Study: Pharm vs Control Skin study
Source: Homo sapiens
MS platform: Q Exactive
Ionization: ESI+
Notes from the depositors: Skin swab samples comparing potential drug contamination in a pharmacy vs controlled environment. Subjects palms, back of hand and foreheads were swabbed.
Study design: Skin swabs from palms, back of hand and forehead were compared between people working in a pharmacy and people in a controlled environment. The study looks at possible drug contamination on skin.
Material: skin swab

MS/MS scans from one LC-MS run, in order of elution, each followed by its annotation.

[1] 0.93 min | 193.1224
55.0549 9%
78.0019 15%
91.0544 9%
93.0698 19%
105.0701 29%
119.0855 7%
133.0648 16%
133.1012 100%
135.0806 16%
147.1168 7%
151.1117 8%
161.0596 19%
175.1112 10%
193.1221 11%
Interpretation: Composition C12H17O2+; not identified further.
Fragment ions: m/z 193.1221 C12H17O2+ (precursor) | m/z 175.1112 C12H15O+ (loss of H2O) | m/z 151.1117 C10H15O+ (loss of C2H2O) | m/z 147.1168 C11H15+ (loss of CH2O2) | m/z 135.0806 C9H11O+ (loss of C3H6O) | m/z 133.1012 C10H13+ (loss of C2H4O2) | m/z 133.0648 C9H9O+ (loss of C3H8O) | m/z 119.0855 C9H11+ (loss of C3H6O2) | m/z 105.0701 C8H9+ (loss of C4H8O2) | m/z 93.0698 C7H9+ (loss of C5H8O2) | m/z 91.0544 C7H7+ (loss of C5H10O2) | m/z 55.0549 C4H7+ (loss of C8H10O2)
Possible structures for C12H18O3 [M+H-H2O]+ (probability): Jasmonic acid, CCC=CCC1C(=O)CCC1CC(=O)O, p=10% | other, p=90%

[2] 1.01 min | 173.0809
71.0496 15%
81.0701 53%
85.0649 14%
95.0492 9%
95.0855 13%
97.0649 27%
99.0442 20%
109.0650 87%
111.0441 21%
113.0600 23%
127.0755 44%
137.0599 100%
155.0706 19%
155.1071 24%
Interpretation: Composition C8H13O4+; not identified further.
Fragment ions: m/z 155.0706 C8H11O3+ (loss of H2O) | m/z 137.0599 C8H9O2+ (loss of 2 H2O) | m/z 127.0755 C7H11O2+ (loss of CH2O2) | m/z 113.0600 C6H9O2+ (loss of C2H4O2) | m/z 111.0441 C6H7O2+ (loss of C2H6O2) | m/z 109.0650 C7H9O+ (loss of CH2O2 + H2O) | m/z 99.0442 C5H7O2+ (loss of C3H6O2) | m/z 97.0649 C6H9O+ (loss of C2H4O3) | m/z 95.0855 C7H11+ (loss of CH2O4) | m/z 95.0492 C6H7O+ (loss of C2H6O3) | m/z 85.0649 C5H9O+ (loss of C3H4O3) | m/z 81.0701 C6H9+ (loss of C2H4O4) | m/z 71.0496 C4H7O+ (loss of C4H6O3)

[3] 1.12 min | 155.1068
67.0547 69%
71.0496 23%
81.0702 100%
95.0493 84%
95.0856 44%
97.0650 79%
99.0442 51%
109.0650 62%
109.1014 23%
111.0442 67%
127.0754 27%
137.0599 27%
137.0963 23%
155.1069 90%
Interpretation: Likely formula C9H14O2 ([M+H]+, ion C9H15O2+).
Fragment ions: m/z 155.1069 C9H15O2+ (precursor) | m/z 137.0963 C9H13O+ (loss of H2O) | m/z 127.0754 C7H11O2+ (loss of C2H4) | m/z 111.0442 C6H7O2+ (loss of C3H8) | m/z 109.1014 C8H13+ (loss of CH2O2) | m/z 109.0650 C7H9O+ (loss of C2H6O) | m/z 99.0442 C5H7O2+ (loss of C4H8) | m/z 97.0650 C6H9O+ (loss of C3H6O) | m/z 95.0856 C7H11+ (loss of C2H4O2) | m/z 95.0493 C6H7O+ (loss of C3H8O) | m/z 81.0702 C6H9+ (loss of C3H6O2) | m/z 71.0496 C4H7O+ (loss of C5H8O) | m/z 67.0547 C5H7+ (loss of C4H8O2)

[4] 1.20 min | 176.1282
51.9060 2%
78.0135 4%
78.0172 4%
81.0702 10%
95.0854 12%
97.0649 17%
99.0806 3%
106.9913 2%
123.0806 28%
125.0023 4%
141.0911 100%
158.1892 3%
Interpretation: Likely formula C8H14O3 ([M+NH4]+, ion C8H18NO3+).
Fragment ions: m/z 141.0911 C8H13O2+ (loss of H2O + NH3) | m/z 123.0806 C8H11O+ (loss of 2 H2O + NH3) | m/z 97.0649 C6H9O+ (loss of C2H9NO2) | m/z 95.0854 C7H11+ (loss of CH7NO3) | m/z 81.0702 C6H9+ (loss of C2H9NO3)

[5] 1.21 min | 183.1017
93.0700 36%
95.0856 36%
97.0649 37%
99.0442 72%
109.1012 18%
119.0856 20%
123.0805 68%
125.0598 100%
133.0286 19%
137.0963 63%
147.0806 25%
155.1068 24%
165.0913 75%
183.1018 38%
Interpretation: Composition C10H15O3+; not identified further.
Fragment ions: m/z 183.1018 C10H15O3+ (precursor) | m/z 165.0913 C10H13O2+ (loss of H2O) | m/z 155.1068 C9H15O2+ (loss of CO) | m/z 147.0806 C10H11O+ (loss of 2 H2O) | m/z 137.0963 C9H13O+ (loss of CH2O2) | m/z 125.0598 C7H9O2+ (loss of C3H6O) | m/z 123.0805 C8H11O+ (loss of C2H4O2) | m/z 119.0856 C9H11+ (loss of CH2O2 + H2O) | m/z 109.1012 C8H13+ (loss of C2H2O3) | m/z 99.0442 C5H7O2+ (loss of C5H8O) | m/z 97.0649 C6H9O+ (loss of C4H6O2) | m/z 95.0856 C7H11+ (loss of C3H4O3) | m/z 93.0700 C7H9+ (loss of C3H6O3)

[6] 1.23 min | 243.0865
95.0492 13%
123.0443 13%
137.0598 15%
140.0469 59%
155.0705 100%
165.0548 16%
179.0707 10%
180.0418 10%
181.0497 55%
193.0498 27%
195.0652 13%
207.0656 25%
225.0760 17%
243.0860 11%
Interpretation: Likely formula C11H14O6 ([M+H]+, ion C11H15O6+). Likely class: Organooxygen compounds.
Fragment ions: m/z 243.0860 C11H15O6+ (precursor) | m/z 225.0760 C11H13O5+ (loss of H2O) | m/z 207.0656 C11H11O4+ (loss of 2 H2O) | m/z 195.0652 C10H11O4+ (loss of CH4O2) | m/z 193.0498 C10H9O4+ (loss of CH6O2) | m/z 181.0497 C9H9O4+ (loss of C2H6O2) | m/z 179.0707 C10H11O3+ (loss of CH2O2 + H2O) | m/z 165.0548 C9H9O3+ (loss of C2H6O3) | m/z 155.0705 C8H11O3+ (loss of C3H4O3) | m/z 140.0469 C7H8O3+• | m/z 137.0598 C8H9O2+ (loss of C3H6O4) | m/z 123.0443 C7H7O2+ (loss of C4H8O4) | m/z 95.0492 C6H7O+ (loss of C5H8O5)
Possible structures for C11H14O6 [M+H]+ (probability): 2,3-dihydroxy-1-(4-hydroxy-3,5-dimethoxyphenyl)propan-1-one, COc1cc(C(=O)C(O)CO)cc(OC)c1O, p=48% | methyl 2-hydroxy-2-(4-hydroxy-3,5-dimethoxyphenyl)acetate, COC(=O)C(O)c1cc(OC)c(O)c(OC)c1, p=4% | other, p=48%

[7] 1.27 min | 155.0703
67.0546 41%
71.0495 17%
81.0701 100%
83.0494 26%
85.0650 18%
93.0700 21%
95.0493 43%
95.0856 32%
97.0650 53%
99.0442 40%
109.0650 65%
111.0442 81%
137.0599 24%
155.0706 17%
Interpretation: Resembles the [M+H]+ spectrum of 2-(hydroxymethyl)benzoic acid (O=C(O)c1ccccc1CO, m/z 153.0546); the precursor differs by +H2. (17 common, 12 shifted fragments) So [M+H]+ of C8H10O3. Suggests two more hydrogens (a reduced form). The link is tentative. Co-elutes with 6, which gives this ion as a fragment: possibly formed in the source.
Fragment ions: m/z 155.0706 C8H11O3+ (precursor) | m/z 137.0599 C8H9O2+ (loss of H2O) | m/z 111.0442 C6H7O2+ (loss of C2H4O) | m/z 109.0650 C7H9O+ (loss of CH2O2) | m/z 99.0442 C5H7O2+ (loss of C3H4O) | m/z 97.0650 C6H9O+ (loss of C2H2O2) | m/z 95.0493 C6H7O+ (loss of C2H4O2) | m/z 93.0700 C7H9+ (loss of CH2O3) | m/z 85.0650 C5H9O+ (loss of C3H2O2) | m/z 83.0494 C5H7O+ (loss of C3H4O2) | m/z 81.0701 C6H9+ (loss of C2H2O3) | m/z 71.0495 C4H7O+ (loss of C4H4O2) | m/z 67.0546 C5H7+ (loss of C3H4O3)

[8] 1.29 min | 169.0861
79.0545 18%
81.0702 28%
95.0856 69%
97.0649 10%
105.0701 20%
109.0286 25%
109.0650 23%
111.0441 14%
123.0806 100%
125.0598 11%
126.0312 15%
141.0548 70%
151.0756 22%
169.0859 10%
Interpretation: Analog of Terrein (CCCC1CC(=O)C(=O)C1=O); mass difference +14.0157, +CH2. 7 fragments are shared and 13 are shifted. Ion C9H13O3+, neutral C9H12O3. The scaffold is a hypothesis.
Fragment ions: m/z 169.0859 C9H13O3+ (precursor) | m/z 151.0756 C9H11O2+ (loss of H2O) | m/z 125.0598 C7H9O2+ (loss of C2H4O) | m/z 123.0806 C8H11O+ (loss of CH2O2) | m/z 111.0441 C6H7O2+ (loss of C3H6O) | m/z 109.0650 C7H9O+ (loss of C2H4O2) | m/z 109.0286 C6H5O2+ (loss of C3H8O) | m/z 105.0701 C8H9+ (loss of CH2O2 + H2O) | m/z 97.0649 C6H9O+ (loss of C3H4O2) | m/z 95.0856 C7H11+ (loss of C2H2O3) | m/z 81.0702 C6H9+ (loss of C3H4O3) | m/z 79.0545 C6H7+ (loss of C3H6O3)

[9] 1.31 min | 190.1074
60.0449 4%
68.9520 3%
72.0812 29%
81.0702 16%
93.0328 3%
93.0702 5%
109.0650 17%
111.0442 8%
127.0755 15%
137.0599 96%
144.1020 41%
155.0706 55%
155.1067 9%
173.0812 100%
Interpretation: Composition C8H16NO4+; not identified further. Likely class: Carboxylic acids and derivatives.
Fragment ions: m/z 173.0812 C8H13O4+ (loss of NH3) | m/z 155.0706 C8H11O3+ (loss of H2O + NH3) | m/z 144.1020 C7H14NO2+ (loss of CH2O2) | m/z 137.0599 C8H9O2+ (loss of 2 H2O + NH3) | m/z 127.0755 C7H11O2+ (loss of CH5NO2) | m/z 111.0442 C6H7O2+ (loss of C2H9NO2) | m/z 109.0650 C7H9O+ (loss of CH7NO3) | m/z 93.0702 C7H9+ (loss of CH7NO4) | m/z 81.0702 C6H9+ (loss of C2H7NO4) | m/z 72.0812 C4H10N+ (loss of C4H6O4) | m/z 60.0449 C2H6NO+ (loss of C6H10O3)

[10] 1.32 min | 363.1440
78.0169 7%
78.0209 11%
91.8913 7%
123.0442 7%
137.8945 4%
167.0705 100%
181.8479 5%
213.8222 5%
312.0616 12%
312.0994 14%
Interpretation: Likely formula C19H22O7 ([M+H]+, ion C19H23O7+).
Fragment ions: m/z 312.0994 C18H16O5+• | m/z 167.0705 C9H11O3+ (loss of C10H12O4) | m/z 123.0442 C7H7O2+

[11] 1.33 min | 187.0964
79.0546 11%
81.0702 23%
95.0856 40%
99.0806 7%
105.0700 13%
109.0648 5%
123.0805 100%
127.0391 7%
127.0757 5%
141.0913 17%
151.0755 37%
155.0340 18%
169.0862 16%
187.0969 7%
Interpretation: Likely formula C9H14O4 ([M+H]+, ion C9H15O4+).
Fragment ions: m/z 187.0969 C9H15O4+ (precursor) | m/z 169.0862 C9H13O3+ (loss of H2O) | m/z 151.0755 C9H11O2+ (loss of 2 H2O) | m/z 141.0913 C8H13O2+ (loss of CH2O2) | m/z 127.0757 C7H11O2+ (loss of C2H4O2) | m/z 127.0391 C6H7O3+ (loss of C3H8O) | m/z 123.0805 C8H11O+ (loss of CH2O2 + H2O) | m/z 109.0648 C7H9O+ (loss of C2H6O3) | m/z 105.0700 C8H9+ (loss of CH6O4) | m/z 99.0806 C6H11O+ (loss of C3H4O3) | m/z 95.0856 C7H11+ (loss of C2H4O4) | m/z 81.0702 C6H9+ (loss of C3H6O4) | m/z 79.0546 C6H7+ (loss of C3H8O4)

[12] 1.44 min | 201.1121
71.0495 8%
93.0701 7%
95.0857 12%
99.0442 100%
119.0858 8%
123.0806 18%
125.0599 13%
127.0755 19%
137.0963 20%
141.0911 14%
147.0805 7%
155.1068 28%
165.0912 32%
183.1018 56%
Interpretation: Likely formula C10H16O4 ([M+H]+, ion C10H17O4+).
Fragment ions: m/z 183.1018 C10H15O3+ (loss of H2O) | m/z 165.0912 C10H13O2+ (loss of 2 H2O) | m/z 155.1068 C9H15O2+ (loss of CH2O2) | m/z 147.0805 C10H11O+ (loss of 3 H2O) | m/z 141.0911 C8H13O2+ (loss of C2H4O2) | m/z 137.0963 C9H13O+ (loss of CH2O2 + H2O) | m/z 127.0755 C7H11O2+ (loss of C3H6O2) | m/z 125.0599 C7H9O2+ (loss of C3H8O2) | m/z 123.0806 C8H11O+ (loss of C2H6O3) | m/z 119.0858 C9H11+ (loss of CH6O4) | m/z 99.0442 C5H7O2+ (loss of C5H10O2) | m/z 95.0857 C7H11+ (loss of C3H6O4) | m/z 93.0701 C7H9+ (loss of C3H8O4) | m/z 71.0495 C4H7O+ (loss of C6H10O3)
Possible structures for C10H16O4 [M+H]+ (probability): 6,9-dioxo-decanoic acid, CC(=O)CCC(=O)CCCCC(=O)O, p=31% | other, p=69%

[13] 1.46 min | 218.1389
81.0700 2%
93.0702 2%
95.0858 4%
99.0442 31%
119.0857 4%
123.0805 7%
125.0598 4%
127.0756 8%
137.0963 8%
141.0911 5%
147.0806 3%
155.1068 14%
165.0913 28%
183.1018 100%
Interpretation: Likely formula C10H16O4 ([M+NH4]+, ion C10H20NO4+).
Fragment ions: m/z 183.1018 C10H15O3+ (loss of H2O + NH3) | m/z 165.0913 C10H13O2+ (loss of 2 H2O + NH3) | m/z 155.1068 C9H15O2+ (loss of CH5NO2) | m/z 141.0911 C8H13O2+ (loss of C2H7NO2) | m/z 137.0963 C9H13O+ (loss of CH7NO3) | m/z 127.0756 C7H11O2+ (loss of C3H9NO2) | m/z 125.0598 C7H9O2+ (loss of C3H11NO2) | m/z 123.0805 C8H11O+ (loss of C2H9NO3) | m/z 99.0442 C5H7O2+ (loss of C5H13NO2)
Possible structures for C10H16O4 [M+NH4]+ (probability): 6,9-dioxo-decanoic acid, CC(=O)CCC(=O)CCCCC(=O)O, p=18% | other, p=82%

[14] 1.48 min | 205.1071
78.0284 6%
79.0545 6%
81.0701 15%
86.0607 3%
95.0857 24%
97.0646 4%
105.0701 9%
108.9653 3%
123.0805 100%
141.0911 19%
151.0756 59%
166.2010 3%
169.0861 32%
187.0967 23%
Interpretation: Likely formula C9H16O5 ([M+H]+, ion C9H17O5+).
Fragment ions: m/z 187.0967 C9H15O4+ (loss of H2O) | m/z 169.0861 C9H13O3+ (loss of 2 H2O) | m/z 151.0756 C9H11O2+ (loss of 3 H2O) | m/z 141.0911 C8H13O2+ (loss of CH2O2 + H2O) | m/z 123.0805 C8H11O+ (loss of CH6O4) | m/z 105.0701 C8H9+ (loss of CH8O5) | m/z 97.0646 C6H9O+ (loss of C3H8O4) | m/z 95.0857 C7H11+ (loss of C2H6O5) | m/z 81.0701 C6H9+ (loss of C3H8O5) | m/z 79.0545 C6H7+ (loss of C3H10O5)

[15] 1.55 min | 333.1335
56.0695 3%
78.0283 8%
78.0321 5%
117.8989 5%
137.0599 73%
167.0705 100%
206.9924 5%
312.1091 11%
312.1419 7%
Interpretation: Composition C18H21O6+; not identified further.
Fragment ions: m/z 167.0705 C9H11O3+ (loss of C9H10O3) | m/z 137.0599 C8H9O2+ (loss of C10H12O4)

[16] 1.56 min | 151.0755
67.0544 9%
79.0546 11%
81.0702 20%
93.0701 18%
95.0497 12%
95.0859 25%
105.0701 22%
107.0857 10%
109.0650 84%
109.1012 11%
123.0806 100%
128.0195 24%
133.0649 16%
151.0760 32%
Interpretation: Composition C9H11O2+; not identified further.
Fragment ions: m/z 151.0760 C9H11O2+ (precursor) | m/z 133.0649 C9H9O+ (loss of H2O) | m/z 123.0806 C8H11O+ (loss of CO) | m/z 109.0650 C7H9O+ (loss of C2H2O) | m/z 107.0857 C8H11+ (loss of CO2) | m/z 105.0701 C8H9+ (loss of CH2O2) | m/z 95.0859 C7H11+ (loss of C2O2) | m/z 95.0497 C6H7O+ (loss of C3H4O) | m/z 93.0701 C7H9+ (loss of C2H2O2) | m/z 81.0702 C6H9+ (loss of C3H2O2) | m/z 79.0546 C6H7+ (loss of C3H4O2) | m/z 67.0544 C5H7+ (loss of C4H4O2)

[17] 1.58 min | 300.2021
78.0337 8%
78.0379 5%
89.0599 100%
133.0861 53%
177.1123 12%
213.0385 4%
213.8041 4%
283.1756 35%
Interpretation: Hexaethylene glycol, OCCOCCOCCOCCOCCOCCO; C12H26O7, [M+NH4]+. No standard was run. Likely class: Organooxygen compounds.
Fragment ions: m/z 283.1756 C12H27O7+ (loss of NH3) | m/z 133.0861 C6H13O3+ (loss of C6H17NO4) | m/z 89.0599 C4H9O2+
Possible structures for C12H26O7 [M+NH4]+ (probability): Hexaethylene glycol, OCCOCCOCCOCCOCCOCCO, p=93% | other, p=7%

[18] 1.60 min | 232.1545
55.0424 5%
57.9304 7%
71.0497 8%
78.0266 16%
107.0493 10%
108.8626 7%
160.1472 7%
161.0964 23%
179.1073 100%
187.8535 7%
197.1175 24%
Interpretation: Likely formula C11H18O4 ([M+NH4]+, ion C11H22NO4+).
Fragment ions: m/z 197.1175 C11H17O3+ (loss of H2O + NH3) | m/z 179.1073 C11H15O2+ (loss of 2 H2O + NH3) | m/z 161.0964 C11H13O+ (loss of H9NO3) | m/z 107.0493 C7H7O+ (loss of C4H15NO3) | m/z 71.0497 C4H7O+ (loss of C7H15NO3)

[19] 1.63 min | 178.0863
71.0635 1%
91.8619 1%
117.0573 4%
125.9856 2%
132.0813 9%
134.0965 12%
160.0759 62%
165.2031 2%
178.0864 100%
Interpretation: Likely formula C10H11NO2 ([M+H]+, ion C10H12NO2+).
Fragment ions: m/z 178.0864 C10H12NO2+ (precursor) | m/z 160.0759 C10H10NO+ (loss of H2O) | m/z 134.0965 C9H12N+ (loss of CO2) | m/z 132.0813 C9H10N+ (loss of CH2O2)
Possible structures for C10H11NO2 [M+H]+ (probability): CN1CC23CC1C=CC2=CC(=O)O3, p=6% | 3-(methylaminomethyl)-3H-2-benzofuran-1-one, CNCC1OC(=O)c2ccccc21, p=6% | other, p=88%

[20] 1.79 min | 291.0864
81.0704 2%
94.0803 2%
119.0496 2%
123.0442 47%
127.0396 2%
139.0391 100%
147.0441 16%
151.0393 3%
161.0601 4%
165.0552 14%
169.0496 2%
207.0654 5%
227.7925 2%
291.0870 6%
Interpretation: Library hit: epicatechin; C15H14O6; [M+H]+; Oc1cc(O)c2c(c1)OC(c1ccc(O)c(O)c1)C(O)C2. Could also be 3`,4,4`,5,7-Pentahydroxyflavan (Oc1cc(O)c2c(c1)OC(c1ccc(O)c(O)c1)CC2O). Class: Phenylpropanoids and polyketides > Flavonoids.
Fragment ions: m/z 291.0870 C15H15O6+ (precursor) | m/z 207.0654 C11H11O4+ (loss of C4H4O2) | m/z 169.0496 C8H9O4+ (loss of C7H6O2) | m/z 165.0552 C9H9O3+ (loss of C6H6O3) | m/z 161.0601 C10H9O2+ (loss of C5H6O4) | m/z 151.0393 C8H7O3+ (loss of C7H8O3) | m/z 147.0441 C9H7O2+ (loss of C6H8O4) | m/z 139.0391 C7H7O3+ (loss of C8H8O3) | m/z 123.0442 C7H7O2+ (loss of C8H8O4) | m/z 119.0496 C8H7O+ (loss of C7H8O5)

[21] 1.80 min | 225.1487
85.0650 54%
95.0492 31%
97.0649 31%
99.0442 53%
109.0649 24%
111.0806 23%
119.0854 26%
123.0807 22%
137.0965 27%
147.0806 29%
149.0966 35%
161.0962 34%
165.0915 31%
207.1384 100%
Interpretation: Likely formula C13H20O3 ([M+H]+, ion C13H21O3+).
Fragment ions: m/z 207.1384 C13H19O2+ (loss of H2O) | m/z 165.0915 C10H13O2+ (loss of C3H8O) | m/z 161.0962 C11H13O+ (loss of C2H8O2) | m/z 149.0966 C10H13O+ (loss of C3H8O2) | m/z 147.0806 C10H11O+ (loss of C3H10O2) | m/z 137.0965 C9H13O+ (loss of C4H8O2) | m/z 123.0807 C8H11O+ (loss of C5H10O2) | m/z 119.0854 C9H11+ (loss of C4H10O3) | m/z 111.0806 C7H11O+ (loss of C6H10O2) | m/z 109.0649 C7H9O+ (loss of C6H12O2) | m/z 99.0442 C5H7O2+ (loss of C8H14O) | m/z 97.0649 C6H9O+ (loss of C7H12O2) | m/z 95.0492 C6H7O+ (loss of C7H14O2) | m/z 85.0650 C5H9O+ (loss of C8H12O2)

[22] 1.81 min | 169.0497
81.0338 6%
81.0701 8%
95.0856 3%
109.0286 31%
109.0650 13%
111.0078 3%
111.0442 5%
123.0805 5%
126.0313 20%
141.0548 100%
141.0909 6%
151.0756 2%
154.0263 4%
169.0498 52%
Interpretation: Composition C8H9O4+; not identified further.
Fragment ions: m/z 169.0498 C8H9O4+ (precursor) | m/z 141.0548 C7H9O3+ (loss of CO) | m/z 126.0313 C6H6O3+• | m/z 111.0442 C6H7O2+ (loss of C2H2O2) | m/z 109.0286 C6H5O2+ (loss of C2H4O2) | m/z 81.0701 C6H9+ (loss of C2O4) | m/z 81.0338 C5H5O+ (loss of C3H4O3)

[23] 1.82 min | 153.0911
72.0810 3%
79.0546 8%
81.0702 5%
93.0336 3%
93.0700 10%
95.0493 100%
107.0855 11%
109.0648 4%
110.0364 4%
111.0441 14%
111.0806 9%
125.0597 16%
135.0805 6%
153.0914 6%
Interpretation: Composition C9H13O2+; not identified further.
Fragment ions: m/z 153.0914 C9H13O2+ (precursor) | m/z 135.0805 C9H11O+ (loss of H2O) | m/z 125.0597 C7H9O2+ (loss of C2H4) | m/z 111.0806 C7H11O+ (loss of C2H2O) | m/z 111.0441 C6H7O2+ (loss of C3H6) | m/z 109.0648 C7H9O+ (loss of C2H4O) | m/z 107.0855 C8H11+ (loss of CH2O2) | m/z 95.0493 C6H7O+ (loss of C3H6O) | m/z 93.0700 C7H9+ (loss of C2H4O2) | m/z 81.0702 C6H9+ (loss of C3H4O2) | m/z 79.0546 C6H7+ (loss of C3H6O2)

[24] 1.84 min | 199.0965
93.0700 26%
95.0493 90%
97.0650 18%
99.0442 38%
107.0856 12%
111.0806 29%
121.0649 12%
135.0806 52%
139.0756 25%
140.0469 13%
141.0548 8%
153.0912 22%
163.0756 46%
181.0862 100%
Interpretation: Likely formula C10H14O4 ([M+H]+, ion C10H15O4+).
Fragment ions: m/z 181.0862 C10H13O3+ (loss of H2O) | m/z 163.0756 C10H11O2+ (loss of 2 H2O) | m/z 153.0912 C9H13O2+ (loss of CH2O2) | m/z 141.0548 C7H9O3+ (loss of C3H6O) | m/z 140.0469 C7H8O3+• | m/z 139.0756 C8H11O2+ (loss of C2H4O2) | m/z 135.0806 C9H11O+ (loss of CH2O2 + H2O) | m/z 121.0649 C8H9O+ (loss of C2H6O3) | m/z 111.0806 C7H11O+ (loss of C3H4O3) | m/z 107.0856 C8H11+ (loss of C2H4O4) | m/z 99.0442 C5H7O2+ (loss of C5H8O2) | m/z 97.0650 C6H9O+ (loss of C4H6O3) | m/z 95.0493 C6H7O+ (loss of C4H8O3) | m/z 93.0700 C7H9+ (loss of C3H6O4)

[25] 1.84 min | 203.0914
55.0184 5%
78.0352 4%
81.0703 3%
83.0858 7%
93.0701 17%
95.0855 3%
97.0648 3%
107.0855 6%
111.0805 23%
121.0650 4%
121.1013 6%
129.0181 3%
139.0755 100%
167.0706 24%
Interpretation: Likely formula C9H14O5 ([M+H]+, ion C9H15O5+).
Fragment ions: m/z 167.0706 C9H11O3+ (loss of 2 H2O) | m/z 139.0755 C8H11O2+ (loss of CH2O2 + H2O) | m/z 111.0805 C7H11O+ (loss of C2H4O4) | m/z 107.0855 C8H11+ (loss of CH4O5) | m/z 93.0701 C7H9+ (loss of C2H6O5) | m/z 83.0858 C6H11+ (loss of C3H4O5) | m/z 55.0184 C3H3O+ (loss of C6H12O4)

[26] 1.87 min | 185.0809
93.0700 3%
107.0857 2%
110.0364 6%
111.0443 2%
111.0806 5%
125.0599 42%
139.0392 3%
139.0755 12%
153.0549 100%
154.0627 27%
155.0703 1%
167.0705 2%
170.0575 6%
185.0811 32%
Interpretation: Putatively 3,4,5-Trimethoxyphenol (C9H12O4, [M+H]+): COc1cc(O)cc(OC)c1OC. (Benzenoids / Phenols).
Fragment ions: m/z 185.0811 C9H13O4+ (precursor) | m/z 155.0703 C8H11O3+ (loss of CH2O) | m/z 154.0627 C8H10O3+• | m/z 153.0549 C8H9O3+ (loss of CH4O) | m/z 139.0392 C7H7O3+ (loss of C2H6O) | m/z 125.0599 C7H9O2+ (loss of C2H4O2) | m/z 111.0443 C6H7O2+ (loss of C3H6O2)

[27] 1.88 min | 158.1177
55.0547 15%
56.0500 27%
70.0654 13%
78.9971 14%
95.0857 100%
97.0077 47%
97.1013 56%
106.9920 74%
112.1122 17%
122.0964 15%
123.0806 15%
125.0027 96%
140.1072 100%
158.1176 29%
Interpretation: Composition C8H16NO2+; not identified further.
Fragment ions: m/z 158.1176 C8H16NO2+ (precursor) | m/z 140.1072 C8H14NO+ (loss of H2O) | m/z 123.0806 C8H11O+ (loss of H2O + NH3) | m/z 122.0964 C8H12N+ (loss of 2 H2O) | m/z 112.1122 C7H14N+ (loss of CH2O2) | m/z 97.1013 C7H13+ (loss of CH3NO2) | m/z 95.0857 C7H11+ (loss of CH5NO2) | m/z 70.0654 C4H8N+ (loss of C4H8O2) | m/z 56.0500 C3H6N+ (loss of C5H10O2) | m/z 55.0547 C4H7+ (loss of C4H9NO2)

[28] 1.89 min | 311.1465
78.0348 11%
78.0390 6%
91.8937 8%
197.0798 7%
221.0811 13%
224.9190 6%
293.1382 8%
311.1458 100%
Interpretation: No annotation.

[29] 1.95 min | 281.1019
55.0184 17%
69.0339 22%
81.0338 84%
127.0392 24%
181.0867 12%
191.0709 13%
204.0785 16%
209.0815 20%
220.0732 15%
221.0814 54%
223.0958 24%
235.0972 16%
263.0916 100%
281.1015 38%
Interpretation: Composition C14H17O6+; not identified further.
Fragment ions: m/z 281.1015 C14H17O6+ (precursor) | m/z 263.0916 C14H15O5+ (loss of H2O) | m/z 235.0972 C13H15O4+ (loss of CH2O2) | m/z 223.0958 C12H15O4+ (loss of C2H2O2) | m/z 221.0814 C12H13O4+ (loss of C2H4O2) | m/z 220.0732 C12H12O4+• | m/z 209.0815 C11H13O4+ (loss of C3H4O2) | m/z 204.0785 C12H12O3+• | m/z 191.0709 C11H11O3+ (loss of C3H6O3) | m/z 181.0867 C10H13O3+ (loss of C4H4O3) | m/z 127.0392 C6H7O3+ (loss of C8H10O3) | m/z 81.0338 C5H5O+ | m/z 69.0339 C4H5O+ | m/z 55.0184 C3H3O+

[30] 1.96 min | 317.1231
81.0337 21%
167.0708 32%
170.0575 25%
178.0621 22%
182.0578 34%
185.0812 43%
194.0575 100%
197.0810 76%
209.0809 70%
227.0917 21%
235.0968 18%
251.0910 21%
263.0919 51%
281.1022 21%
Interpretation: Likely formula C14H20O8 ([M+H]+, ion C14H21O8+).
Fragment ions: m/z 281.1022 C14H17O6+ (loss of 2 H2O) | m/z 263.0919 C14H15O5+ (loss of 3 H2O) | m/z 251.0910 C13H15O5+ (loss of CH6O3) | m/z 235.0968 C13H15O4+ (loss of CH6O4) | m/z 227.0917 C11H15O5+ (loss of C3H6O3) | m/z 209.0809 C11H13O4+ (loss of C3H8O4) | m/z 197.0810 C10H13O4+ (loss of C4H8O4) | m/z 194.0575 C10H10O4+• | m/z 185.0812 C9H13O4+ (loss of C5H8O4) | m/z 182.0578 C9H10O4+• | m/z 178.0621 C10H10O3+• | m/z 170.0575 C8H10O4+• | m/z 167.0708 C9H11O3+ (loss of C5H10O5) | m/z 81.0337 C5H5O+

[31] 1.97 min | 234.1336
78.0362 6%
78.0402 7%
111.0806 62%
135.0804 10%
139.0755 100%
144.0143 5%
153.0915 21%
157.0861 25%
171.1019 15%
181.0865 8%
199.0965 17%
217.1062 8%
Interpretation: Likely formula C10H16O5 ([M+NH4]+, ion C10H20NO5+).
Fragment ions: m/z 199.0965 C10H15O4+ (loss of H2O + NH3) | m/z 181.0865 C10H13O3+ (loss of 2 H2O + NH3) | m/z 171.1019 C9H15O3+ (loss of CH5NO2) | m/z 157.0861 C8H13O3+ (loss of C2H7NO2) | m/z 153.0915 C9H13O2+ (loss of CH7NO3) | m/z 139.0755 C8H11O2+ (loss of C2H9NO3) | m/z 135.0804 C9H11O+ (loss of CH9NO4) | m/z 111.0806 C7H11O+ (loss of C3H9NO4)

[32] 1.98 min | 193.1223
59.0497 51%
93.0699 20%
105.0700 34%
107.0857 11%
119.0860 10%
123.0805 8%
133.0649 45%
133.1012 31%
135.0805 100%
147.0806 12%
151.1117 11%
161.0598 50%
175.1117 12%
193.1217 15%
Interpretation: Composition C12H17O2+; not identified further.
Fragment ions: m/z 193.1217 C12H17O2+ (precursor) | m/z 175.1117 C12H15O+ (loss of H2O) | m/z 151.1117 C10H15O+ (loss of C2H2O) | m/z 147.0806 C10H11O+ (loss of C2H6O) | m/z 135.0805 C9H11O+ (loss of C3H6O) | m/z 133.1012 C10H13+ (loss of C2H4O2) | m/z 133.0649 C9H9O+ (loss of C3H8O) | m/z 123.0805 C8H11O+ (loss of C4H6O) | m/z 119.0860 C9H11+ (loss of C3H6O2) | m/z 107.0857 C8H11+ (loss of C4H6O2) | m/z 105.0700 C8H9+ (loss of C4H8O2) | m/z 93.0699 C7H9+ (loss of C5H8O2) | m/z 59.0497 C3H7O+ (loss of C9H10O)

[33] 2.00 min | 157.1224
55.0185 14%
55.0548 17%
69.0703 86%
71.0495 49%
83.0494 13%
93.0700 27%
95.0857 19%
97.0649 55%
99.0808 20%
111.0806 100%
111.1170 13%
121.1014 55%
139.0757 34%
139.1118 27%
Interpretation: Likely formula C9H16O2 ([M+H]+, ion C9H17O2+).
Fragment ions: m/z 139.1118 C9H15O+ (loss of H2O) | m/z 121.1014 C9H13+ (loss of 2 H2O) | m/z 111.1170 C8H15+ (loss of CH2O2) | m/z 111.0806 C7H11O+ (loss of C2H6O) | m/z 99.0808 C6H11O+ (loss of C3H6O) | m/z 97.0649 C6H9O+ (loss of C3H8O) | m/z 95.0857 C7H11+ (loss of C2H6O2) | m/z 93.0700 C7H9+ (loss of C2H8O2) | m/z 83.0494 C5H7O+ (loss of C4H10O) | m/z 71.0495 C4H7O+ (loss of C5H10O) | m/z 69.0703 C5H9+ (loss of C4H8O2) | m/z 55.0548 C4H7+ (loss of C5H10O2) | m/z 55.0185 C3H3O+ (loss of C6H14O)
Possible structures for C9H16O2 [M+H]+ (probability): 2-methyloctane-4,5-dione, CCCC(=O)C(=O)CC(C)C, p=8% | 4-Hydroxynonenal, CCCCCC(O)C=CC=O, p=4% | other, p=88%
